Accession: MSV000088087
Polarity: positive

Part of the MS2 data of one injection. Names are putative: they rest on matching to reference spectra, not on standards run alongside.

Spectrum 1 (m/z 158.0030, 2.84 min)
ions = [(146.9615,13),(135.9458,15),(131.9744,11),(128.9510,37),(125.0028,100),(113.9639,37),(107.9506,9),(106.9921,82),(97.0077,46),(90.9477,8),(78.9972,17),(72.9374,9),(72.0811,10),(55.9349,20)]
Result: Unknown.

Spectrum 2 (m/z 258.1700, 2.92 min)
ions = [(258.1702,23,"C13H24NO4+ precursor"),(240.1597,15,"C13H22NO3+ loss of H2O"),(187.1486,8),(123.0807,8,"C8H11O+ loss of C5H13NO3"),(121.1015,10,"C9H13+ loss of C4H11NO4"),(116.0708,100,"C5H10NO2+ loss of C8H14O2"),(97.1012,9,"C7H13+ loss of C6H11NO4"),(97.0649,9,"C6H9O+ loss of C7H15NO3"),(95.0856,7,"C7H11+ loss of C6H13NO4"),(86.0964,12,"C5H12N+ loss of C8H12O4"),(81.0700,8,"C6H9+ loss of C7H15NO4"),(72.0810,7,"C4H10N+ loss of C9H14O4"),(70.0655,45,"C4H8N+ loss of C9H16O4"),(67.0546,8,"C5H7+ loss of C8H17NO4")]
Result: C13H24NO4+; most likely C13H23NO4 as [M+H]+. No structure assigned. Likely class: Carboxylic acids and derivatives. Estimated probability 0.74.
Candidates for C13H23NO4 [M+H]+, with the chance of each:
  CCCCCC(O)CC(=O)N1CCCC1C(=O)O (in silico) (15%)
  none of these (85%)

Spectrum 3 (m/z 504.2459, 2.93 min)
ions = [(317.1326,8),(316.1293,32,"C16H18N3O4+ loss of C8H16N2O3"),(270.1239,10,"C15H16N3O2+"),(229.1548,21,"C11H21N2O3+"),(205.0977,12,"C11H13N2O2+"),(188.0709,27,"C11H10NO2+"),(171.1129,48,"C8H15N2O2+"),(159.0917,12,"C10H11N2+"),(143.1182,100,"C7H15N2O+"),(130.0655,18,"C9H8N+"),(102.0550,24,"C4H8NO2+"),(86.0965,36,"C5H12N+"),(84.0446,9,"C4H6NO+"),(70.0655,22,"C4H8N+")]
Result: C24H34N5O7+; most likely C24H33N5O7 as [M+H]+. No structure assigned. Likely class: Polypeptides. Estimated probability 0.98.
Candidates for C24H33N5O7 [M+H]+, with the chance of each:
  CC(C)CC(NC(=O)CN)C(=O)NC(CCC(=O)O)C(=O)NC(Cc1c[nH]c2ccccc12)C(=O)O (in silico) (6%)
  CCC(C)C(NC(=O)CN)C(=O)NC(CCC(=O)O)C(=O)NC(Cc1c[nH]c2ccccc12)C(=O)O (in silico) (4%)
  none of these (90%)

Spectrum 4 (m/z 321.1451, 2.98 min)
ions = [(304.1373,6),(304.1180,10,"C16H18NO5+ loss of NH3"),(303.1342,22,"C16H19N2O4+ loss of H2O"),(286.1269,19),(285.1235,100,"C16H17N2O3+ loss of 2 H2O"),(259.1161,6),(258.1125,22,"C15H16NO3+ loss of CH5NO2"),(257.1286,14,"C15H17N2O2+ loss of CH2O2 + H2O"),(243.1129,18,"C14H15N2O2+ loss of C2H6O3"),(196.0973,24,"C10H14NO3+ loss of C6H7NO2"),(108.0810,4,"C7H10N+")]
Result: C16H21N2O5+; most likely C16H20N2O5 as [M+H]+. No structure assigned. Estimated probability 0.88.

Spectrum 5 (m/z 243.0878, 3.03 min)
ions = [(243.0877,100,"C12H11N4O2+ precursor"),(218.0926,1),(217.0804,1),(216.0768,12,"C11H10N3O2+ loss of HCN"),(202.0981,1),(200.0822,2,"C11H10N3O+ loss of HNCO"),(198.0665,1,"C11H8N3O+ loss of CH3NO"),(194.1180,2),(174.1028,1),(173.0905,1),(172.0871,11,"C10H10N3+ loss of C2HNO2"),(169.0861,1),(163.1116,1),(86.0965,1)]
Result: [M+H]+ of lumichrome (C12H10N4O2); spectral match. Cc1cc2nc3[nH]c(=O)[nH]c(=O)c3nc2cc1C

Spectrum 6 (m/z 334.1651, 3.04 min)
ions = [(282.1205,21),(281.1172,100,"C18H17O3+ loss of 2 H2O + NH3"),(264.1101,4),(263.1067,22,"C18H15O2+ loss of H9NO3"),(239.1066,7,"C16H15O2+ loss of C2H9NO3"),(210.1128,5,"C11H16NO3+ loss of C7H8O2"),(205.0863,14,"C12H13O3+ loss of C6H11NO2"),(187.0757,26,"C12H11O2+ loss of C6H13NO3"),(161.0598,8,"C10H9O2+ loss of C8H15NO3"),(145.0651,12,"C10H9O+ loss of C8H15NO4"),(134.0684,6),(133.0651,66,"C9H9O+"),(107.0492,41,"C7H7O+")]
Result: C18H24NO5+; most likely C18H20O5 as [M+NH4]+. No structure assigned. Estimated probability 0.98.

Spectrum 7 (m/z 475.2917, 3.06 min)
ions = [(230.1583,13),(229.1547,100,"C11H21N2O3+"),(219.1493,9,"C13H19N2O+"),(120.0810,22,"C8H10N+"),(72.0811,14,"C4H10N+"),(70.0654,79,"C4H8N+")]
Result: Ion formula C25H39N4O5+; adduct and structure open. Likely class: Polypeptides. Estimated probability 1.00.

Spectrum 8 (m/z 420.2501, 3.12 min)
ions = [(420.2492,100,"C22H34N3O5+ precursor"),(321.1811,33,"C17H25N2O4+ loss of C5H9NO"),(295.1650,50,"C15H23N2O4+ loss of C7H11NO"),(292.2275,26,"C18H30NO2+ loss of C4H4N2O3"),(277.1545,41,"C15H21N2O3+ loss of C7H13NO2"),(249.1597,42,"C14H21N2O2+ loss of C8H13NO3"),(194.1056,37,"C10H14N2O2+•"),(168.1020,61,"C9H14NO2+"),(126.0917,19,"C7H12NO+"),(86.0965,18,"C5H12N+"),(84.0809,27,"C5H10N+"),(83.0857,18,"C6H11+"),(72.0811,72,"C4H10N+"),(55.0547,22,"C4H7+")]
Result: Ion formula C22H34N3O5+; adduct and structure open. Estimated probability 0.98.

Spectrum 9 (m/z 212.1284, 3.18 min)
ions = [(212.1283,14,"C11H18NO3+ precursor"),(194.1180,9,"C11H16NO2+ loss of H2O"),(150.0632,33),(149.0599,100,"C9H9O2+ loss of C2H9NO"),(126.0916,26),(106.0369,14),(105.0336,61,"C7H5O+ loss of C4H13NO2"),(88.0757,7),(83.0857,13,"C6H11+ loss of C5H7NO3"),(55.0547,8,"C4H7+ loss of C7H11NO3")]
Result: Ion formula C11H18NO3+; adduct and structure open. Estimated probability 1.00.

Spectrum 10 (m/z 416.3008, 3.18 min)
ions = [(416.3006,100,"C22H42NO6+ precursor"),(237.1853,9,"C15H25O2+ loss of C7H17NO4"),(149.1325,14,"C11H17+"),(143.1067,10,"C8H15O2+"),(129.0549,13,"C6H9O3+"),(121.1014,10,"C9H13+"),(111.0443,9,"C6H7O2+"),(107.0856,9,"C8H11+"),(95.0855,12,"C7H11+"),(89.0597,11),(85.0285,37,"C4H5O2+"),(81.0701,11,"C6H9+"),(70.0655,10,"C4H8N+"),(60.0812,13,"C3H10N+")]
Result: CAR 15:1;O2, C22H41NO6, [M+H]+; acylcarnitine by its class-specific fragments. Only the carbons, unsaturation and extra oxygens of the chain are known.

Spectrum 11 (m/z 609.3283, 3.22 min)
ions = [(593.3323,23),(468.2490,73,"C26H34N3O5+ loss of C7H11NO2"),(467.2382,27),(466.2344,54,"C26H32N3O5+ loss of C7H13NO2"),(360.1660,13),(359.1607,32,"C19H23N2O5+"),(344.1729,100,"C19H24N2O4+•"),(343.1658,49,"C19H23N2O4+"),(331.1658,14,"C18H23N2O4+"),(301.1547,35,"C17H21N2O3+"),(299.1391,11,"C17H19N2O3+"),(245.1287,15,"C14H17N2O2+"),(126.0918,11,"C7H12NO+"),(70.0655,18,"C4H8N+")]
Result: C33H45N4O7+; most likely C33H44N4O7 as [M+H]+. No structure assigned. Estimated probability 0.91.

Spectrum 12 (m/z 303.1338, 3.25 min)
ions = [(303.1333,17,"C16H19N2O4+ precursor"),(286.1266,19),(285.1235,88,"C16H17N2O3+ loss of H2O"),(258.1320,17),(258.1126,14,"C15H16NO3+ loss of CH3NO"),(257.1285,100,"C15H17N2O2+ loss of CH2O2"),(243.1129,25,"C14H15N2O2+ loss of C2H4O2"),(229.1335,16,"C14H17N2O+ loss of C2H2O3"),(229.0978,5,"C13H13N2O2+ loss of C3H6O2"),(228.0892,5),(212.1071,5,"C14H14NO+ loss of C2H5NO3"),(180.1021,41,"C10H14NO2+ loss of C6H5NO2"),(124.0759,9,"C7H10NO+ loss of C9H9NO3"),(90.9767,6)]
Result: Ion formula C16H19N2O4+; adduct and structure open. Estimated probability 1.00.

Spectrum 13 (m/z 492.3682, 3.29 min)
ions = [(486.0372,8),(475.3621,20),(474.3578,100,"C29H48NO4+ loss of H2O"),(288.9224,9),(243.0158,7),(189.1235,8),(182.0817,10,"C9H12NO3+"),(145.1017,8,"C11H13+"),(128.0708,14,"C6H10NO2+"),(120.0810,39,"C8H10N+"),(116.0709,18,"C5H10NO2+"),(86.0966,9,"C5H12N+"),(83.0492,7,"C5H7O+"),(70.0654,17,"C4H8N+")]
Result: Ion formula C29H50NO5+; adduct and structure open. Estimated probability 0.95.

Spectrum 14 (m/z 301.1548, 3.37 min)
ions = [(301.1547,100,"C17H21N2O3+ precursor"),(285.1231,19,"C16H17N2O3+ loss of CH4"),(273.1601,12,"C16H21N2O2+ loss of CO"),(257.1283,54,"C15H17N2O2+ loss of C2H4O"),(255.1127,48,"C15H15N2O2+ loss of C2H6O"),(229.1335,13,"C14H17N2O+ loss of C3H4O2"),(227.1180,11,"C14H15N2O+ loss of C3H6O2"),(210.1854,11),(180.1021,29,"C10H14NO2+ loss of C7H7NO"),(124.0760,10,"C7H10NO+ loss of C10H11NO2"),(95.0856,11,"C7H11+"),(91.8895,11),(86.0965,10,"C5H12N+"),(85.0285,18,"C4H5O2+")]
Result: Ion formula probably C17H21N2O3+. Estimated probability 0.78.

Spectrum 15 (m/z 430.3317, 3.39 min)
ions = [(430.3318,100,"C27H44NO3+ precursor"),(273.2214,3,"C19H29O+ loss of C8H15NO2"),(255.2105,2,"C19H27+ loss of C8H17NO3"),(204.0634,2),(176.0685,2),(161.1324,5,"C12H17+"),(140.1073,2,"C8H14NO+"),(129.0743,4),(128.0709,30,"C6H10NO2+"),(110.0604,2,"C6H8NO+"),(100.0757,3,"C5H10NO+"),(95.0858,1,"C7H11+"),(90.9768,2),(81.0337,2,"C5H5O+")]
Result: Ion formula C27H44NO3+; adduct and structure open. Estimated probability 1.00.

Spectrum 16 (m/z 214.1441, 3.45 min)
ions = [(214.1440,43,"C11H20NO3+ precursor"),(127.0948,9),(126.0916,100,"C7H12NO+ loss of C4H8O2"),(123.0807,36,"C8H11O+ loss of C3H9NO2"),(121.1013,5,"C9H13+ loss of C2H7NO3"),(100.1121,6,"C6H14N+ loss of C5H6O3"),(99.0440,6,"C5H7O2+ loss of C6H13NO"),(97.0649,13,"C6H9O+ loss of C5H11NO2"),(95.0855,7,"C7H11+ loss of C4H9NO3"),(88.0758,7,"C4H10NO+ loss of C7H10O2"),(83.0857,19,"C6H11+ loss of C5H9NO3"),(55.0547,11,"C4H7+ loss of C7H13NO3")]
Result: Ion formula C11H20NO3+; adduct and structure open. Estimated probability 0.99.

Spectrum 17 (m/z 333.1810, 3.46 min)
ions = [(333.1808,50,"C18H25N2O4+ precursor"),(302.1611,11),(301.1546,29,"C17H21N2O3+ loss of CH4O"),(260.1518,6),(258.1683,19),(257.1647,100,"C16H21N2O+ loss of C2H4O3"),(245.1284,6,"C14H17N2O2+ loss of C4H8O2"),(228.1259,4),(162.0913,5,"C10H12NO+ loss of C8H13NO3"),(120.0809,5,"C8H10N+")]
Result: C18H25N2O4+; most likely C18H24N2O4 as [M+H]+. No structure assigned. Estimated probability 0.98.

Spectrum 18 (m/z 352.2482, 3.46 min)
ions = [(352.2480,100,"C20H34NO4+ precursor"),(317.1754,5),(308.2223,6,"C18H30NO3+ loss of C2H4O"),(290.2118,5,"C18H28NO2+ loss of C2H6O2"),(211.1165,5),(210.1127,31,"C11H16NO3+ loss of C9H18O"),(182.0816,13,"C9H12NO3+ loss of C11H22O"),(164.0706,67,"C9H10NO2+ loss of C11H24O2"),(136.0759,6,"C8H10NO+"),(131.0856,4,"C10H11+"),(126.0914,4,"C7H12NO+"),(124.0759,21,"C7H10NO+"),(101.0598,4,"C5H9O2+"),(93.0699,5,"C7H9+")]
Result: Ion formula C20H34NO4+; adduct and structure open. Estimated probability 0.92.

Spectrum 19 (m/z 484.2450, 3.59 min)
ions = [(432.1627,5),(360.1623,25),(359.1811,5),(359.1601,100,"C19H23N2O5+ loss of C7H11NO"),(359.1384,6),(332.1690,8),(331.1649,26,"C18H23N2O4+ loss of C8H11NO2"),(299.1398,7,"C17H19N2O3+ loss of C9H15NO3"),(271.1446,6,"C16H19N2O2+"),(257.1289,5,"C15H17N2O2+"),(164.0709,5,"C9H10NO2+"),(126.0918,7,"C7H12NO+"),(109.1015,5,"C8H13+"),(83.0858,8,"C6H11+")]
Result: Ion formula C26H34N3O6+; adduct and structure open. Likely class: Tetrapyrroles and derivatives. Estimated probability 0.98.

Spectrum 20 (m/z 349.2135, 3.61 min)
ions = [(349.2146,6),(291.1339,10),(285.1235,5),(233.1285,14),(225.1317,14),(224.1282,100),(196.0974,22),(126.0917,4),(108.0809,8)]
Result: Unknown.

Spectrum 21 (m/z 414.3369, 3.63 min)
ions = [(414.3369,100,"C27H44NO2+ precursor"),(293.2906,5),(181.7944,5),(149.8991,5),(119.0855,6,"C9H11+"),(112.0759,25,"C6H10NO+"),(111.0444,10,"C6H7O2+"),(86.0964,5,"C5H12N+"),(81.0703,5,"C6H9+"),(77.0993,4),(71.0857,5,"C5H11+"),(64.9778,5)]
Result: Ion formula C27H44NO2+; adduct and structure open. Likely class: Steroids and steroid derivatives. Estimated probability 0.98.
Candidates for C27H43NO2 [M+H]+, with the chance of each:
  CC(C)CCC1OC2CC3C4CCC5=CC(=O)CC(N)C5(C)C4CCC3(C)C2C1C (19%)
  CC(C)CCCC(C)C1CCC2C3CC(=O)C4=CC(=NO)CCC4(C)C3CCC12C (14%)
  CC(C)CCCC(C)C1CCC2C3CC(=O)C4=CNC(=O)CCC4(C)C3CCC12C (8%)
  CC(CN1CCC(=O)CC1)C1CCC2C3CC=C4CC(O)CCC4(C)C3CCC12C (3%)
  CC(CN1CCCC(=O)C1)C1CCC2C3CC=C4CC(O)CCC4(C)C3CCC12C (3%)
  none of these (53%)

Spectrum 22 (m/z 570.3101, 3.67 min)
ions = [(570.3088,32,"C29H48NO8S+ precursor"),(511.2935,16),(510.2897,46,"C27H44NO6S+ loss of C2H4O2"),(430.3321,22,"C27H44NO3+ loss of C2H4O5S"),(413.3243,32),(412.3214,100,"C27H42NO2+ loss of C2H6O6S"),(394.3107,35,"C27H40NO+ loss of C2H8O7S"),(365.2847,20,"C26H37O+"),(353.1774,27,"C19H29O4S+"),(255.2107,70,"C19H27+"),(161.1325,31,"C12H17+"),(161.0966,16,"C11H13O+"),(121.0651,23,"C8H9O+"),(70.0655,48,"C4H8N+")]
Result: C29H48NO8S+; most likely C29H47NO8S as [M+H]+. No structure assigned. Likely class: Steroids and steroid derivatives. Estimated probability 0.94.

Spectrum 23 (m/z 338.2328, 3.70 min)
ions = [(338.2325,47,"C19H32NO4+ precursor"),(279.1593,13,"C16H23O4+ loss of C3H9N"),(177.1275,5,"C12H17O+ loss of C7H15NO3"),(149.1328,11,"C11H17+ loss of C8H15NO4"),(144.1023,4,"C7H14NO2+ loss of C12H18O2"),(121.1014,4,"C9H13+"),(107.0857,4,"C8H11+"),(93.0699,6,"C7H9+"),(91.8880,5),(85.0285,100,"C4H5O2+"),(79.0545,5,"C6H7+"),(60.0812,6,"C3H10N+")]
Result: CAR 12:3, C19H31NO4, [M+H]+; acylcarnitine by its class-specific fragments.

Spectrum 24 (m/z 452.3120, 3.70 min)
ions = [(452.3112,52,"C24H42N3O5+ precursor"),(408.3225,7,"C23H42N3O3+ loss of CO2"),(406.3056,14,"C23H40N3O3+ loss of CH2O2"),(267.8541,7),(238.1221,6,"C16H16NO+"),(175.1116,6,"C12H15O+"),(156.0769,38,"C6H10N3O2+"),(111.0747,7),(110.0715,100,"C5H8N3+"),(95.0857,6,"C7H11+"),(95.0604,12,"C5H7N2+"),(84.0809,7,"C5H10N+"),(81.0700,8,"C6H9+"),(57.0704,9,"C4H9+")]
Result: C24H42N3O5+; most likely C24H41N3O5 as [M+H]+. No structure assigned. Likely class: Carboxylic acids and derivatives. Estimated probability 0.87.
Candidates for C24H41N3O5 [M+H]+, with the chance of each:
  O=C(O)CCCCCCCCCCCCCCCCC(=O)NC(Cc1cnc[nH]1)C(=O)O (in silico) (9%)
  O=C(CCCCCCCC1OC1CCCCCCCCO)NC(Cc1cnc[nH]1)C(=O)O (in silico) (5%)
  none of these (86%)

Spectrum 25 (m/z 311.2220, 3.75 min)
ions = [(294.2148,22),(293.2111,100,"C18H29O3+ loss of H2O"),(275.2006,74,"C18H27O2+ loss of 2 H2O"),(153.0911,26,"C9H13O2+ loss of C9H18O2"),(147.1170,22,"C11H15+ loss of C7H16O4"),(135.1171,22,"C10H15+ loss of C8H16O4"),(133.1015,28,"C10H13+ loss of C8H18O4"),(121.1014,44,"C9H13+ loss of C9H18O4"),(109.1014,29,"C8H13+"),(107.0856,22,"C8H11+"),(95.0856,42,"C7H11+"),(93.0699,26,"C7H9+"),(81.0700,59,"C6H9+"),(67.0546,32,"C5H7+")]
Result: Ion formula C18H31O4+; adduct and structure open. Estimated probability 1.00.

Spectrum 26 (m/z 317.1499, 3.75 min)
ions = [(317.1501,20,"C17H21N2O4+ precursor"),(301.1550,21),(299.1380,29),(289.1547,33,"C16H21N2O3+ loss of CO"),(271.1442,32,"C16H19N2O2+ loss of CH2O2"),(263.1640,22),(257.1285,37,"C15H17N2O2+ loss of C2H4O2"),(230.1371,13),(229.1336,59,"C14H17N2O+ loss of C3H4O3"),(217.1587,10,"C15H21O+ loss of C2N2O3"),(201.0550,100,"C12H9O3+ loss of C5H12N2O"),(192.1024,11,"C11H14NO2+ loss of C6H7NO2"),(95.0855,11,"C7H11+"),(81.0701,11,"C6H9+")]
Result: C17H21N2O4+; most likely C17H20N2O4 as [M+H]+. No structure assigned. Estimated probability 0.76.

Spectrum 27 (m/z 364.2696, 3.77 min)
ions = [(311.2217,30,"C18H31O4+ loss of 2 H2O + NH3"),(294.2146,21),(293.2112,100,"C18H29O3+ loss of H9NO3"),(276.2040,14),(275.2007,58,"C18H27O2+ loss of H11NO4"),(257.1902,10),(167.1068,9,"C10H15O2+ loss of C8H23NO4"),(153.0912,9,"C9H13O2+"),(133.1016,10,"C10H13+"),(121.1015,10,"C9H13+"),(109.1013,12,"C8H13+"),(95.0856,13,"C7H11+"),(81.0701,16,"C6H9+"),(67.0546,9,"C5H7+")]
Result: C18H38NO6+; most likely C18H34O6 as [M+NH4]+. No structure assigned. Likely class: Fatty Acyls. Estimated probability 0.96.
Candidates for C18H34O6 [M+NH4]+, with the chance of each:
  Phloionic acid, O=C(O)CCCCCCCC(O)C(O)CCCCCCCC(=O)O (46%)
  none of these (54%)

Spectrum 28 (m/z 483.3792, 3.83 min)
ions = [(483.3789,31,"C27H51N2O5+ precursor"),(466.3722,14),(465.3686,42,"C27H49N2O4+ loss of H2O"),(359.1599,9),(347.1241,7),(336.2899,19,"C21H38NO2+ loss of C6H13NO3"),(287.1031,8),(278.2479,7,"C18H32NO+"),(130.0866,64,"C6H12NO2+"),(107.0857,7,"C8H11+"),(86.0965,6,"C5H12N+"),(84.0809,100,"C5H10N+"),(83.0492,23,"C5H7O+"),(81.0700,6,"C6H9+")]
Result: C27H51N2O5+; most likely C27H50N2O5 as [M+H]+. No structure assigned. Estimated probability 0.82.

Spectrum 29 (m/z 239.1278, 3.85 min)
ions = [(164.0789,12),(163.0754,94,"C10H11O2+ loss of C3H8O2"),(147.0682,9),(146.0603,10),(123.0807,34,"C8H11O+ loss of C5H8O3"),(121.1015,13,"C9H13+ loss of C4H6O4"),(106.0369,10),(105.0337,100,"C7H5O+ loss of C6H14O3"),(101.0597,8,"C5H9O2+ loss of C8H10O2"),(95.0856,7,"C7H11+ loss of C6H8O4"),(89.0597,17,"C4H9O2+ loss of C9H10O2"),(81.0701,6,"C6H9+ loss of C7H10O4"),(73.0287,5,"C3H5O2+ loss of C10H14O2"),(59.0496,43,"C3H7O+ loss of C10H12O3")]
Result: C13H19O4+; most likely C13H18O4 as [M+H]+. No structure assigned. Estimated probability 0.93.
Candidates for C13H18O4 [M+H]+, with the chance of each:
  2-[2-(2-methoxyethoxy)ethoxy]-1-phenylethanone, COCCOCCOCC(=O)c1ccccc1 (14%)
  1-(2-hydroxypropoxy)propan-2-yl benzoate, CC(O)COCC(C)OC(=O)c1ccccc1 (9%)
  none of these (77%)

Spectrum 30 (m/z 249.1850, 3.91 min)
ions = [(249.1850,100,"C16H25O2+ precursor"),(231.1748,13,"C16H23O+ loss of H2O"),(213.1635,13,"C16H21+ loss of 2 H2O"),(135.1173,31,"C10H15+ loss of C6H10O2"),(131.0861,15,"C10H11+ loss of C6H14O2"),(121.1014,70,"C9H13+ loss of C7H12O2"),(109.1013,13,"C8H13+ loss of C8H12O2"),(107.0856,54,"C8H11+ loss of C8H14O2"),(95.0856,16,"C7H11+ loss of C9H14O2"),(93.0699,48,"C7H9+ loss of C9H16O2"),(91.0544,13,"C7H7+ loss of C9H18O2"),(81.0700,19,"C6H9+ loss of C10H16O2"),(79.0544,27,"C6H7+ loss of C10H18O2"),(67.0546,23,"C5H7+ loss of C11H18O2")]
Result: Ion formula C16H25O2+; adduct and structure open. Estimated probability 1.00.
